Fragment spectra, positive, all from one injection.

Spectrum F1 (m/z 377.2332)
151.0405 84 C8H7O3+
177.0190 428 C9H5O4+
178.0218 64
193.0511 54 C10H9O4+
195.0297 313 C9H7O5+
207.1031 94 C12H15O3+
219.1015 59
221.0830 138 C12H13O4+
229.0883 260
231.0633 98
233.0828 156 C13H13O4+
235.0969 94 C13H15O4+
247.0965 999 C14H15O4+
248.1005 178
253.1072 96 C13H17O5+
265.1068 70
271.1317 125
287.1301 95
289.1429 95
301.1459 130
303.1577 351
319.1540 97 C18H23O5+ (C4H10 lost)
Ion C22H33O5+, likely [M+H]+ of C22H32O5; structure open. Confidence 0.94. It comes off at 488 s.

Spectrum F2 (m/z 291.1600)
117.0714 31
135.0808 55 C9H11O+
143.0862 41 C11H11+
147.0428 33
149.0961 33
161.0629 31
161.0965 39
163.0396 47 C9H7O3+
175.0387 266
175.0760 188 C11H11O2+
179.0329 76
189.0928 131 C12H13O2+
193.0479 38
199.0752 92
217.0867 999 C13H13O3+ (C4H10O lost)
218.0900 157
221.0826 34
235.0969 482 C13H15O4+ (C4H8 lost)
236.0992 40
271.1317 46
291.1604 69 C17H23O4+ precursor
Ion C17H23O4+, likely [M+H]+ of C17H22O4; structure open. Confidence 0.93. It comes off at 489 s.

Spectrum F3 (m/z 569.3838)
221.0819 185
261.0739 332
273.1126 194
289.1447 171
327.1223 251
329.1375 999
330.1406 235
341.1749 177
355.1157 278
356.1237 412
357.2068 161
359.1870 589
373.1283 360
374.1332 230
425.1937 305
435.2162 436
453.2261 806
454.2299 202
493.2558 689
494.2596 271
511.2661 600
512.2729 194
No annotation. It comes off at 490 s.

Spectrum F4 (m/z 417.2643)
175.0757 71 C11H11O2+
203.0706 436 C12H11O3+
217.0866 446 C13H13O3+
218.0901 69
221.0821 344 C12H13O4+
229.1231 71 C15H17O2+
235.0973 242 C13H15O4+
257.1180 242 C16H17O3+
269.1902 76 C19H25O+
273.1486 141 C17H21O3+
275.1285 492 C16H19O4+
276.1317 82
291.1609 99 C17H23O4+
293.1390 999 C16H21O5+
294.1423 190
325.1799 63
343.1920 83 C21H27O4+ (C4H10O lost)
363.2328 87 C25H31O2+ (3 H2O lost)
381.2433 423 C25H33O3+ (2 H2O lost)
382.2473 119
399.2534 108 C25H35O4+ (H2O lost)
417.2641 66 C25H37O5+ precursor
Composition C25H37O5+; not identified further. Confidence 1.00. It comes off at 491 s.

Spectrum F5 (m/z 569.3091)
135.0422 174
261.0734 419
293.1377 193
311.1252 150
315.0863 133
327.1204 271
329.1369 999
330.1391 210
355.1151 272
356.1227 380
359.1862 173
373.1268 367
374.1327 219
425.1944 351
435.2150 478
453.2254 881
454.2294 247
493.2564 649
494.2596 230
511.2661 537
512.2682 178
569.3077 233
No confident match or formula. It comes off at 492 s.

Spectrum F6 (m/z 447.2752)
163.0395 42 C9H7O3+
175.0402 315 C10H7O3+
176.0438 52
187.0768 79 C12H11O2+
197.0598 31
215.0711 674 C13H11O3+
216.0731 89
217.0847 48
219.1008 43
221.0813 40 C12H13O4+
231.1020 229 C14H15O3+
232.1068 38
233.0815 999 C13H13O4+
234.0846 159
247.0977 92 C14H15O4+
271.1318 39
287.1282 42 C17H19O4+
289.1435 80 C17H21O4+
303.1637 31
305.1411 51 C17H21O5+
Composition C26H39O6+; not identified further. Confidence 0.95. It comes off at 493 s.

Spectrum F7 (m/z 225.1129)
83.0145 85
95.0499 46 C6H7O+
109.0654 39
111.0443 36
121.0265 44
123.0448 163 C7H7O2+
137.0605 67 C8H9O2+ (C4H8O2 lost)
139.0395 351 C7H7O3+ (C5H10O lost)
140.0464 85
141.0546 175 C7H9O3+ (C5H8O lost)
147.0457 39
149.0245 51
151.0401 386 C8H7O3+ (C4H10O lost)
152.0434 41
165.0528 73
167.0352 999 C8H7O4+ (C4H10 lost)
168.0404 158
169.0505 985 C8H9O4+ (C4H8 lost)
183.0658 163 C9H11O4+ (C3H6 lost)
225.1126 505 C12H17O4+ precursor
Composition C12H17O4+; not identified further. Confidence 1.00. It comes off at 495 s.

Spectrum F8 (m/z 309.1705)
139.0405 113 C7H7O3+
151.0412 76
167.0346 565 C8H7O4+
168.0387 47
169.0492 213
170.0531 42
177.0171 78
179.0358 171 C9H7O4+
181.0496 47 C9H9O4+
183.0244 38
183.0652 38
189.0938 43
193.0501 200 C10H9O4+
194.0559 56
195.0295 44 C9H7O5+
217.0841 60
225.1129 999 C12H17O4+ (C5H8O lost)
226.1184 48
235.0977 957 C13H15O4+ (C4H10O lost)
236.1019 82
253.1081 500 C13H17O5+ (C4H8 lost)
254.1114 97
Ion C17H25O5+, likely [M+H]+ of C17H24O5; structure open. Confidence 0.96. It comes off at 496 s.

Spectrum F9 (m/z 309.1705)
139.0391 119 C7H7O3+
155.0352 41 C7H7O4+
165.0565 32
167.0344 876 C8H7O4+
168.0388 76
169.0492 50
177.0175 55
179.0345 91 C9H7O4+
181.0504 41 C9H9O4+
183.0307 70
193.0511 319 C10H9O4+
194.0536 39
195.0277 61
217.0868 62
225.1118 51
235.0968 902 C13H15O4+ (C4H10O lost)
236.0997 103
253.1081 999 C13H17O5+ (C4H8 lost)
254.1111 115
Ion C17H25O5+, likely [M+H]+ of C17H24O5; structure open. Confidence 0.97. It comes off at 498 s.

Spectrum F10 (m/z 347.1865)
125.0592 85
161.0613 57 C10H9O2+
175.0766 67 C11H11O2+
177.0553 234 C10H9O3+
189.0562 85 C11H9O3+
195.0668 115 C10H11O4+
203.0715 425 C12H11O3+
204.0778 79
207.0656 140 C11H11O4+
221.0816 839 C12H13O4+
222.0868 117
223.0956 72
227.1064 125
245.1182 344 C15H17O3+
255.1033 151
256.1071 58
273.1132 999 C16H17O4+ (C4H10O lost)
274.1194 123
275.1248 78
291.1234 941 C16H19O5+ (C4H8 lost)
292.1265 110
293.1409 103 C16H21O5+ (C4H6 lost)
Composition C20H27O5+; not identified further. Confidence 1.00. It comes off at 501 s.

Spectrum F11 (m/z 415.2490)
177.0558 77 C10H9O3+
195.0668 82 C10H11O4+
203.0710 292 C12H11O3+
205.0855 80
215.0712 415 C13H11O3+
217.0866 85 C13H13O3+
221.0817 680 C12H13O4+
222.0854 88
223.0964 64
233.0818 665 C13H13O4+
234.0852 117
245.1181 180 C15H17O3+
255.1019 95 C16H15O3+
271.1337 159 C17H19O3+
273.1128 679 C16H17O4+
274.1171 136
275.1274 86
289.1444 376 C17H21O4+
290.1487 72
291.1235 999 C16H19O5+
292.1266 185
293.1388 130 C16H21O5+
Ion C25H35O5+, likely [M+H]+ of C25H34O5; structure open. Confidence 0.98. It comes off at 502 s.
Candidates for C25H34O5 [M+H]+, with the chance of each: 0.10 CC(C)=CCC1=C2OC(C(C)(C)O)=CC2(CC=C(C)C)C(=O)C(C(=O)C(C)C)=C1O (in silico); 0.90 something else

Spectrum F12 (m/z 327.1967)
107.0486 35
119.0874 37
147.0813 98 C10H11O+
159.0805 53 C11H11O+
161.0600 45 C10H9O2+
163.0390 36
175.0393 59 C10H7O3+
187.0768 173 C12H11O2+
189.0562 54 C11H9O3+
202.0641 124 C12H10O3+•
203.0715 276 C12H11O3+
204.0759 49
205.0839 37
207.0655 34
215.0703 999 C13H11O3+
216.0757 117
217.0872 169 C13H13O3+
217.1227 47 C14H17O2+
219.1008 135
225.1291 31
258.1233 64
271.1331 203 C17H19O3+ (C4H8 lost)
Composition C21H27O3+; not identified further. Confidence 0.99. It comes off at 503 s.

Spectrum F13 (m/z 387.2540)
163.0398 56 C9H7O3+
189.0553 402 C11H9O3+
190.0592 43
207.0658 999 C11H11O4+
208.0695 111
219.1023 189 C13H15O3+
245.1175 34
263.1285 479 C15H19O4+
264.1317 74
Ion C24H35O4+, likely [M+H]+ of C24H34O4; structure open. Confidence 0.94. It comes off at 503 s.

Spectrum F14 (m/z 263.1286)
105.0728 37
107.0493 53 C7H7O+
121.0654 46 C8H9O+
133.0665 67
161.0594 161
189.0556 999 C11H9O3+ (C4H10O lost)
190.0591 75
207.0653 348 C11H11O4+ (C4H8 lost)
208.0695 42
Ion C15H19O4+, likely [M+H]+ of C15H18O4; structure open. Confidence 0.95. It comes off at 506 s.

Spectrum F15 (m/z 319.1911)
105.0722 38
177.0547 93 C10H9O3+
189.0554 627 C11H9O3+
190.0586 81
194.0821 42
207.0654 999 C11H11O4+
208.0721 105
225.0925 39
233.0845 47
261.0729 50
261.1140 42 C15H17O4+ (C4H10 lost)
263.1288 238 C15H19O4+ (C4H8 lost)
264.1344 48
Ion C19H27O4+, likely [M+H]+ of C19H26O4; structure open. Confidence 0.97. It comes off at 506 s.
Candidates for C19H26O4 [M+H]+, with the chance of each: 0.13 COc1c(CC=C(C)C)c(O)c(CC=C(C)C)c(O)c1C(C)=O; 0.04 COc1c(CC=C(C)C)c(O)c(C(C)=O)c(O)c1CC=C(C)C; 0.83 something else

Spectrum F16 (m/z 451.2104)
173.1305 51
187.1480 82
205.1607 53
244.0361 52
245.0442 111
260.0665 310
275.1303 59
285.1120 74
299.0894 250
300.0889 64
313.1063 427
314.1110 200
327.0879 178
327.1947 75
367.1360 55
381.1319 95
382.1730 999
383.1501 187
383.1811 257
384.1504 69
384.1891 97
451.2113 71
No confident match or formula. It comes off at 508 s.

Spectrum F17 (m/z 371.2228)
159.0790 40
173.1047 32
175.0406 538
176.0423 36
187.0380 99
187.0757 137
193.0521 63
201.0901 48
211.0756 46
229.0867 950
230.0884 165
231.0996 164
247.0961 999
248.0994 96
Not annotated. It comes off at 508 s.

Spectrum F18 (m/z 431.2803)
217.0869 999 C13H13O3+
218.0902 179
235.0972 642 C13H15O4+
236.1005 113
261.1492 88 C16H21O3+
269.1900 123 C19H25O+
271.1339 333 C17H19O3+
273.1483 286
289.1450 562 C17H21O4+
290.1465 93
291.1573 133
307.1542 878 C17H23O5+
308.1591 180
311.2004 171
339.1953 97
353.2126 106 C23H29O3+ (C3H10O2 lost)
357.2079 122 C22H29O4+ (C4H10O lost)
377.2477 156 C26H33O2+ (3 H2O lost)
395.2579 771
396.2638 188
413.2677 145
431.2788 102 C26H39O5+ precursor
Ion C26H39O5+, likely [M+H]+ of C26H38O5; structure open. Confidence 0.98. It comes off at 509 s.

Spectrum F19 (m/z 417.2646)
121.0658 36
175.0402 85 C10H7O3+
175.0761 120 C11H11O2+
199.0764 44 C13H11O2+
201.1283 84 C14H17O+
203.0711 48 C12H11O3+
205.0869 51 C12H13O3+
215.0715 49 C13H11O3+
215.1078 60 C14H15O2+
217.0867 999 C13H13O3+
218.0901 146
221.0813 35
229.1233 193 C15H17O2+
230.1262 34
239.1076 44
257.1181 677 C16H17O3+
258.1215 126
273.1494 304 C17H21O3+
274.1527 59
275.1285 921 C16H19O4+
276.1317 171
277.1394 31
Ion C25H37O5+, likely [M+H]+ of C25H36O5; structure open. Confidence 0.96. It comes off at 514 s.
Candidates for C25H36O5 [M+H]+, with the chance of each: 0.15 Colupox a, CC(C)=CCC1(CC=C(C)C)C(=O)C(C(=O)C(C)C)=C2OC(C(C)(C)O)CC2=C1O; 0.85 something else

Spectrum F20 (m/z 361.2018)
125.0598 92 C7H9O2+
167.0339 225 C8H7O4+
191.0738 113
193.0903 84
203.0718 248 C12H11O3+
209.0832 203
217.0880 182 C13H13O3+
221.0810 945 C12H13O4+
222.0858 154
223.0978 189 C12H15O4+
235.0950 89
239.0923 319 C12H15O5+
257.1175 108 C16H17O3+
259.1334 141 C16H19O3+
269.1189 76
275.1299 116 C16H19O4+ (C5H10O lost)
277.1432 105
287.1299 278 C17H19O4+ (C4H10O lost)
289.1454 110 C17H21O4+ (C4H8O lost)
305.1390 999 C17H21O5+ (C4H8 lost)
306.1428 182
307.1535 213
Composition C21H29O5+; not identified further. Confidence 0.99. It comes off at 516 s.

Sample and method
Source given for the study: food fermentation metagenome
Acquired on: maXis
Study design: Untargeted LC-MS/MS metabolomics of a plate of fermented food samples (pickles, yogurt, tempeh, miso, bread, chocolate, salami and others) from the Global FoodOmics project. Samples are ethanol extracts with no designed treatment comparison; foods differ by type.
Preparation in this study: Standard ethanol extraction; C18 reversed-phase UHPLC, Bruker maXis Impact, positive polarity data-dependent LC-MS/MS.
Sample: dose: 10 uL injection; food description: Styrian Golding hops pellet; method: maXis Impact, C18 RP-UHPLC, positive mode LC-MS/MS; material: Grain_mixtures_zoo_foods_other_plant; extract: ethanol
Project: GFOP - Food - Plate4 fermented
MassIVE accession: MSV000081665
